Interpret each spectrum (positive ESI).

{"Id": "F1", "ChargeState": "1+", "Energy": 27.5, "ParentMz": 540.1973, "Mz": [134.0601, 164.0704, 265.0963, 293.0928, 339.0980, 359.1232, 371.1233, 462.1677, 490.1610, 522.1884], "intensity": [100.0, 62.0, 23.6, 17.9, 33.5, 18.5, 15.4, 23.0, 51.0, 17.1], "ion": ["C8H8NO+", "", "", "C17H13N2O3+", "", "C17H14F3N6+", "C18H14F3N6+", "", "C25H19F3N7O+ (loss of CH6O2)", "C26H23F3N7O2+ (loss of H2O)"]}
Annotation: Best formula C26H24F3N7O3 as [M+H]+; not identified further.

{"Id": "F2", "ChargeState": "1+", "Energy": 27.5, "ParentMz": 540.2285, "Mz": [81.0705, 90.0555, 103.0395, 109.0651, 116.0345, 127.0390, 138.0913, 198.1124, 216.1232, 234.1335], "intensity": [14.3, 67.9, 8.3, 12.5, 8.1, 9.9, 10.4, 20.4, 12.6, 100.0], "ion": ["C6H9+", "C3H8NO2+", "C4H7O3+", "C7H9O+", "C4H6NO3+", "C6H7O3+", "C8H12NO+", "C10H16NO3+", "C10H18NO4+", "C10H20NO5+"]}
Annotation: The ion is C22H38NO14+. (p = 0.91).

{"Id": "F3", "ChargeState": "1+", "Energy": 27.5, "ParentMz": 540.2663, "Mz": [70.0658, 72.0815, 86.0970, 88.0399, 116.0708, 169.1336, 196.0607, 201.1234, 229.1181, 354.1659], "intensity": [100.0, 20.6, 36.9, 15.0, 18.2, 24.7, 10.9, 36.2, 11.7, 12.1], "ion": ["C4H8N+", "C4H10N+", "C5H12N+", "C3H6NO2+", "C5H10NO2+", "C9H17N2O+", "C9H10NO4+", "C9H17N2O3+", "C10H17N2O4+", "C16H24N3O6+"]}
Annotation: C24H38N5O9+; most likely C24H37N5O9 as [M+H]+. No structure assigned. Likely class: Carboxylic acids and derivatives. (p = 0.98).

{"Id": "F4", "ChargeState": "1+", "Energy": 27.5, "ParentMz": 540.2665, "Mz": [70.0658, 72.0815, 86.0970, 88.0397, 116.0707, 156.1021, 169.1335, 201.1230, 354.1658, 441.1988], "intensity": [100.0, 21.9, 40.0, 17.9, 17.8, 11.2, 22.7, 41.4, 11.1, 12.4], "ion": ["C4H8N+", "C4H10N+", "C5H12N+", "C3H6NO2+", "C5H10NO2+", "C8H14NO2+", "C9H17N2O+", "C9H17N2O3+", "C16H24N3O6+", "C19H29N4O8+ (loss of C5H9NO)"]}
Annotation: C24H38N5O9+; most likely C24H37N5O9 as [M+H]+. No structure assigned. Likely class: Carboxylic acids and derivatives. (p = 0.98).

{"Id": "F5", "ChargeState": "1+", "Energy": 27.5, "ParentMz": 540.3029, "Mz": [70.0658, 72.0815, 86.0969, 116.0708, 169.1335, 197.1285, 229.1176, 312.1557, 326.1715, 425.2369], "intensity": [100.0, 10.8, 19.8, 6.6, 20.6, 11.5, 4.0, 3.4, 5.1, 6.8], "ion": ["C4H8N+", "C4H10N+", "C5H12N+", "C5H10NO2+", "C9H17N2O+", "C10H17N2O2+", "", "", "C15H24N3O5+", ""]}
Annotation: C25H42N5O8+; most likely C25H41N5O8 as [M+H]+. No structure assigned. Likely class: Polypeptides. (p = 1.00).
Ranked candidates for C25H41N5O8 [M+H]+: 18% CCC(C)C(N)C(=O)NC(CC(=O)O)C(=O)N1CCCC1C(=O)NC(C(=O)N1CCCC1C(=O)O)C(C)C (in silico); 82% not listed

{"Id": "F6", "ChargeState": "1+", "Energy": 27.5, "ParentMz": 540.4470, "Mz": [57.0707, 71.0862, 89.0602, 130.0867, 133.0861, 177.0544, 177.1118, 256.2647, 311.2962, 327.2011], "intensity": [30.2, 32.0, 100.0, 22.6, 51.0, 31.5, 22.5, 15.5, 14.3, 24.7], "ion": ["C4H9+", "C5H11+", "", "", "", "", "", "C16H34NO+", "", ""]}
Annotation: The ion is C28H62NO8+. Likely class: Organooxygen compounds. (p = 1.00).

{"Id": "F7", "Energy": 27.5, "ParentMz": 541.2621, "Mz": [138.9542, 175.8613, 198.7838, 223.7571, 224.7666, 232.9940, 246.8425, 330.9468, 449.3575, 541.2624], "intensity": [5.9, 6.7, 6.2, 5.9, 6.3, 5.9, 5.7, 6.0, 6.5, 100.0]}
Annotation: No confident match or formula.

{"Id": "F8", "ChargeState": "1+", "Energy": 27.5, "ParentMz": 542.3241, "Mz": [56.0501, 60.0816, 71.0736, 86.0970, 98.9845, 104.1072, 124.9999, 184.0733, 542.3207], "intensity": [1.0, 10.7, 5.0, 45.7, 3.0, 3.8, 25.1, 100.0, 1.3], "ion": ["", "C3H10N+", "", "C5H12N+", "", "", "C2H6O4P+", "C5H15NO4P+", "precursor"]}
Annotation: LPC 20:5, C28H48NO7P, [M+H]+; lysophosphatidylcholine by its class-specific fragments.

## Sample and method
Organism listed for the study: Marchantia polymorpha
Instrument: Q Exactive
Project: Reference metabolome of Marchantia polymorpha, several tissues, redundant spectra removed
